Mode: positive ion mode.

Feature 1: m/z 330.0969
- 25-100%: 330.097 [precursor] 287.042 [C14H9NO6+•]
- 0-25%: 328.163 315.074 [C16H13NO6+•] 302.063 288.044 286.034 [C14H8NO6+ (loss of C3H8)] 274.071 [C14H12NO5+ (loss of C3H4O)] 259.047 [C13H9NO5+•] 231.051 [C12H9NO4+•]
What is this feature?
Likely formula C17H15NO6 ([M+H]+, ion C17H16NO6+). Estimated probability 0.96. Elutes at 2.9 min.

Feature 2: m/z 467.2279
- 25-100%: 203.180 [C15H23+] 201.164 [C15H21+]
- 0-25%: 467.227 [precursor] 409.185 [C21H29O8+ (loss of C3H6O)] 219.174 [C15H23O+] 204.184 159.117 [C12H15+] 145.101 [C11H13+] 145.049 [C6H9O4+] 127.039 [C6H7O3+]
Annotation?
Ion formula probably C24H35O9+. Estimated probability 0.79. Elutes at 3.4 min.

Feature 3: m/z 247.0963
- 25-100%: 247.096 [precursor] 189.055 [C11H9O3+ (loss of C3H6O)] 131.049 [C9H7O+]
- 0-25%: 190.058 159.044 132.051
Annotation?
Composition C14H15O4+; not identified further. Likely class: Coumarins and derivatives. Estimated probability 1.00. Elutes at 3.7 min.

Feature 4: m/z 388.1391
- 25-100%: 370.129 [C20H20NO6+ (loss of H2O)]
- 0-25%: 371.132 355.105 [C19H17NO6+•] 328.116 328.086 327.108 325.094 314.100 313.094 [C17H15NO5+•] 285.062
Best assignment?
Likely formula C20H21NO7 ([M+H]+, ion C20H22NO7+). Likely class: Quinolines and derivatives. Estimated probability 0.98. Elutes at 3.9 min.
Candidates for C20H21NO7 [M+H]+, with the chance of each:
- Dihydroxycitracridone I, COc1c(O)ccc2c(=O)c3c(O)cc4c(c3n(C)c12)C(O)C(O)C(C)(C)O4, p=0.11
- other, p=0.89

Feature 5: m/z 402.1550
- 25-100%: 326.104 [C18H16NO5+ (loss of C3H8O2)]
- 0-25%: 402.156 [precursor] 384.144 327.106 312.081 311.078 297.062 296.055 282.075 268.061
What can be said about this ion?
Likely formula C21H23NO7 ([M+H]+, ion C21H24NO7+). Likely class: Quinolines and derivatives. Estimated probability 0.96. Elutes at 4.2 min.

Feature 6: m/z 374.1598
- 25-100%: 356.150 [C20H22NO5+ (loss of H2O)] 300.087 [C16H14NO5+ (loss of C4H10O)] 285.063 [C15H11NO5+•]
- 0-25%: 374.160 [precursor] 357.155 301.090 286.065 257.068 242.045
Best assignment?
Likely formula C20H23NO6 ([M+H]+, ion C20H24NO6+). Likely class: Quinolines and derivatives. Estimated probability 1.00. Elutes at 4.3 min.

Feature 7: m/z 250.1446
- 25-100%: 232.134 [C14H18NO2+ (loss of H2O)] 166.087 [C9H12NO2+ (loss of C5H8O)]
- 0-25%: 190.086 [C11H12NO2+ (loss of C3H8O)] 174.103 173.095 [C12H13O+ (loss of C2H7NO2)] 167.090 136.070 135.068 [C8H9NO+•] 131.048 [C9H7O+] 107.049 [C7H7O+]
Annotation?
Composition C14H20NO3+; not identified further. Likely class: Phenol ethers. Estimated probability 1.00. Elutes at 4.5 min.

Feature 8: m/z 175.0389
- 25-100%: 175.039 [precursor] 147.044 [C9H7O2+ (loss of CO)]
- 0-25%: 171.052 162.046 148.046 144.080 133.052 131.053 119.049 [C8H7O+ (loss of C2O2)] 91.054 [C7H7+ (loss of C3O3)]
Best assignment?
Composition C10H7O3+; not identified further. Estimated probability 1.00. Elutes at 4.7 min.

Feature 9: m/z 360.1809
- 25-100%: 360.181 [precursor] 258.112 [C15H16NO3+]
- 0-25%: 259.114 240.102 [C15H14NO2+] 230.117 [C14H16NO2+] 216.102 [C13H14NO2+] 208.076 202.087 [C12H12NO2+] 188.071 [C11H10NO2+] 130.065 [C9H8N+]
Best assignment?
Likely formula C20H25NO5 ([M+H]+, ion C20H26NO5+). Likely class: Quinolines and derivatives. Estimated probability 0.93. Elutes at 4.7 min.

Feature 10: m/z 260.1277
- 25-100%: 260.127 [precursor] 229.049 217.050 204.065 [C11H10NO3+ (loss of C4H8)]
- 0-25%: 227.071 217.085 [C13H13O3+ (loss of C2H5N)] 216.078 [C13H12O3+•] 205.049 189.053 173.060 [C11H9O2+ (loss of C4H9NO)]
Identity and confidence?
Likely formula C15H17NO3 ([M+H]+, ion C15H18NO3+). Likely class: Quinolines and derivatives. Estimated probability 0.96. Elutes at 4.8 min.

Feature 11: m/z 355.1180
- 25-100%: 219.065 [C12H11O4+] 121.028 [C7H5O2+]
- 0-25%: 355.120 [precursor] 353.120 338.096 337.091 220.069 193.085 [C11H13O3+] 177.018 [C9H5O4+] 163.039 [C9H7O3+]
Annotation?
Likely formula C20H18O6 ([M+H]+, ion C20H19O6+). Estimated probability 0.97. Elutes at 5.0 min.

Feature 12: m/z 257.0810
- 25-100%: 257.082 [precursor] 189.054 [C11H9O3+ (loss of C4H4O)]
- 0-25%: 229.086 [C14H13O3+ (loss of CO)] 229.050 [C13H9O4+ (loss of C2H4)] 227.071 [C14H11O3+ (loss of CH2O)] 217.050 [C12H9O4+ (loss of C3H4)] 205.049 [C11H9O4+ (loss of C4H4)] 187.039 [C11H7O3+ (loss of C4H6O)] 159.044 [C10H7O2+ (loss of C5H6O2)] 131.049 [C9H7O+]
Best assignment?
Composition C15H13O4+; not identified further. Likely class: Coumarins and derivatives. Estimated probability 1.00. Elutes at 5.1 min.

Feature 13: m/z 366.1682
- 25-100%: 366.169 [precursor] 249.077 [C14H12NNaO2+•] 179.034 [C9H7O4+]
- 0-25%: 351.122 242.118 [C15H16NO2+] 231.065 [C13H11O4+] 221.081 [C12H13O4+] 179.104 [C9H16NaO2+] 163.076 [C10H11O2+] 149.024 [C8H5O3+]
What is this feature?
Likely formula C20H25NO4 ([M+Na]+, ion C20H25NNaO4+). Likely class: Quinolines and derivatives. Estimated probability 0.96. Elutes at 5.5 min.

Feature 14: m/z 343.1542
- 25-100%: 341.137 285.076 [C16H13O5+ (loss of C4H10)] 165.018 [C8H5O4+]
- 0-25%: 343.151 [precursor] 311.128 [C19H19O4+ (loss of CH4O)] 286.075 242.116 175.077 166.021 161.061
Which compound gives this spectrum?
Likely formula C20H22O5 ([M+H]+, ion C20H23O5+). Estimated probability 0.93. Elutes at 5.7 min.

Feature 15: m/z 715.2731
- 25-100%: 369.131
- 0-25%: 371.138 370.135 285.073 [C14H14NaO5+] 268.066 267.063 [C14H12NaO4+] 203.071
What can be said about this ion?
Composition C38H44NaO12+; not identified further. Likely class: Coumarins and derivatives. Estimated probability 1.00. Elutes at 5.8 min.

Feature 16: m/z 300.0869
- 25-100%: 300.088 [precursor] 285.064 [C15H11NO5+•]
- 0-25%: 286.068 284.057 [C15H10NO5+ (loss of CH4)] 270.040 258.076 257.068 256.061 [C14H10NO4+ (loss of C2H4O)] 242.045 [C13H8NO4+ (loss of C3H6O)] 228.066 [C13H10NO3+ (loss of C3H4O2)]
Identity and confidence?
Composition C16H14NO5+; not identified further. Estimated probability 0.99. Elutes at 6.0 min.

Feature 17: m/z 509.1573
- 25-100%: 509.157 [precursor] 281.079 [C15H14NaO4+] 265.086 [C17H13O3+] 251.068 [C14H12NaO3+]
- 0-25%: 299.088 [C15H16NaO5+] 282.082 269.078 [C14H14NaO4+] 267.062 [C14H12NaO4+] 266.090 252.071
Annotation?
Likely formula C29H26O7 ([M+Na]+, ion C29H26NaO7+). Likely class: Coumarins and derivatives. Estimated probability 0.92. Elutes at 6.1 min.

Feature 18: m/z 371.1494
- 25-100%: 371.149 [precursor] 315.085 [C17H15O6+ (loss of C4H8)] 297.077 [C17H13O5+ (loss of C4H10O)] 179.034 [C9H7O4+] 153.018 [C7H5O4+] 120.045
- 0-25%: 298.079 242.118 204.104 177.055 [C10H9O3+]
Annotation?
Composition C21H23O6+; not identified further. Estimated probability 0.99. Elutes at 6.4 min.

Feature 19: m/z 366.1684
- 25-100%: 366.169 [precursor] 242.118 [C15H16NO2+]
- 0-25%: 264.099 [C15H15NNaO2+] 243.122 212.071 [C13H10NO2+] 210.092 [C14H12NO+] 192.077 188.071 [C11H10NO2+] 184.080 162.056 [C9H8NO2+]
What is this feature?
Likely formula C20H25NO4 ([M+Na]+, ion C20H25NNaO4+). Likely class: Quinolines and derivatives. Estimated probability 0.91. Elutes at 6.4 min.

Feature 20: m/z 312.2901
- 25-100%: 294.280 [C19H36NO+ (loss of H2O)]
- 0-25%: 312.293 [precursor] 295.282 286.072 276.268 [C19H34N+ (loss of 2 H2O)] 264.269 [C18H34N+ (loss of CH4O2)] 259.246 121.101 [C9H13+] 109.102 [C8H13+] 86.060 [C4H8NO+]
Identity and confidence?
Likely formula C19H37NO2 ([M+H]+, ion C19H38NO2+). Estimated probability 0.94. Elutes at 6.5 min.

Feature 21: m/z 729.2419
- 25-100%: 377.118 376.116 354.134 [C20H20NO5+]
- 0-25%: 394.125 378.122 355.138 324.120 284.057
Which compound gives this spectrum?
Composition C40H38N2NaO10+; not identified further. Estimated probability 0.92. Elutes at 6.6 min.

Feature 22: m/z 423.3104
- 25-100%: 201.164 [C15H21+] 161.132 [C12H17+]
- 0-25%: 423.311 [precursor] 219.174 [C15H23O+] 202.168 162.136 159.117 [C12H15+] 145.100 [C11H13+] 119.086 [C9H11+] 105.072
Best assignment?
Ion formula probably C25H43O5+. Estimated probability 0.68. Elutes at 7.8 min.

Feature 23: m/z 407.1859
- 25-100%: 407.186 [precursor] 351.123 [C21H19O5+ (loss of C4H8)]
- 0-25%: 405.170 352.130 [C21H20O5+•] 336.098 [C20H16O5+•] 321.077 309.076 [C18H13O5+ (loss of C7H14)] 296.068 [C17H12O5+•] 284.092 268.072 [C16H12O4+•]
Best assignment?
Likely formula C25H26O5 ([M+H]+, ion C25H27O5+). Estimated probability 0.91. Elutes at 8.0 min.

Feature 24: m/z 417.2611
- 25-100%: 417.263 [precursor]
- 0-25%: 397.291 344.224 343.226 257.080 189.053 [C9H10NaO3+] 161.131 159.112 107.085 [C8H11+] 105.070 [C8H9+]
Which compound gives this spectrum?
Composition C23H38NaO5+; not identified further. Estimated probability 0.91. Elutes at 8.2 min.

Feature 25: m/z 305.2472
- 25-100%: 203.180 [C15H23+] 201.163 [C15H21+] 147.116 [C11H15+]
- 0-25%: 204.183 175.148 [C13H19+] 159.115 145.101 [C11H13+] 133.101 [C10H13+] 119.084 95.086 [C7H11+]
What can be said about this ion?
Composition C20H33O2+; not identified further. Estimated probability 1.00. Elutes at 8.4 min.

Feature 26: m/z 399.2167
- 25-100%: 381.206 [C24H29O4+ (loss of H2O)]
- 0-25%: 399.219 [precursor] 382.211 339.159 [C21H23O4+ (loss of C3H8O)] 325.144 [C20H21O4+ (loss of C4H10O)] 314.143 313.143 [C19H21O4+ (loss of C5H10O)] 283.095 [C17H15O4+] 269.078 167.053
What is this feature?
Likely formula C24H30O5 ([M+H]+, ion C24H31O5+). Likely class: Coumarins and derivatives. Estimated probability 0.96. Elutes at 8.4 min.

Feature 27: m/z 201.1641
- 25-100%: 201.164 [precursor] 145.101 [C11H13+ (loss of C4H8)] 109.101 [C8H13+ (loss of C7H8)]
- 0-25%: 159.115 131.087 121.102 [C9H13+ (loss of C6H8)] 119.087 107.086 [C8H11+ (loss of C7H10)] 105.069 93.070 [C7H9+]
Identity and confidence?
Composition C15H21+; not identified further. Estimated probability 1.00. Elutes at 8.5 min.

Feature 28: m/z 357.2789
- 25-100%: 339.271 213.166 173.133 [C13H17+] 165.128 [C11H17O+] 159.118 [C12H15+] 151.112 [C10H15O+] 147.116 [C11H15+] 133.101 [C10H13+] 119.085 [C9H11+] 93.070 [C7H9+]
Which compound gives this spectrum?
Composition C24H37O2+; not identified further. Estimated probability 1.00. Elutes at 8.7 min.

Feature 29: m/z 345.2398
- 25-100%: 345.240 [precursor] 343.225 244.173 243.171 [C15H24NaO+] 125.057 [C5H10NaO2+] 81.031 [C3H6NaO+]
- 0-25%: 221.187 [C13H26NaO+] 147.115 135.118 [C10H15+] 95.086 [C7H11+]
What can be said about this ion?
Composition C20H34NaO3+; not identified further. Estimated probability 0.94. Elutes at 9.0 min.
Candidates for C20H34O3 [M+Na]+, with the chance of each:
- CC(C)CC(=O)OC1CC(C)(C)C2CCC3(C)CC12CCC3O, p=0.06
- CC(C)CC(=O)OC1CC2(C)OC(C)(C)C1CC1C(C)CCC12, p=0.06
- CC1=CCC2(C)CCC(O)(C(C)C)C2C(OC(=O)CC(C)C)C1, p=0.04
- other, p=0.84

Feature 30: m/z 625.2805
- 25-100%: 381.206 [C24H29O4+] 313.144 [C19H21O4+] 257.082 [C15H13O4+] 203.070 [C12H11O3+]
- 0-25%: 382.212 325.145 314.150 271.098 245.080 [C14H13O4+] 175.041
Best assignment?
Composition C38H41O8+; not identified further. Likely class: Coumarins and derivatives. Estimated probability 1.00. Elutes at 9.5 min.

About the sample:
Species: Citrus sinensis
Mass spectrometer: maXis 4G
Preparation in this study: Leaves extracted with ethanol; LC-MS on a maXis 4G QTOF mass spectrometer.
Extract: ethanol
Method: maXis 4G LC-MS
Material: leaf
Title: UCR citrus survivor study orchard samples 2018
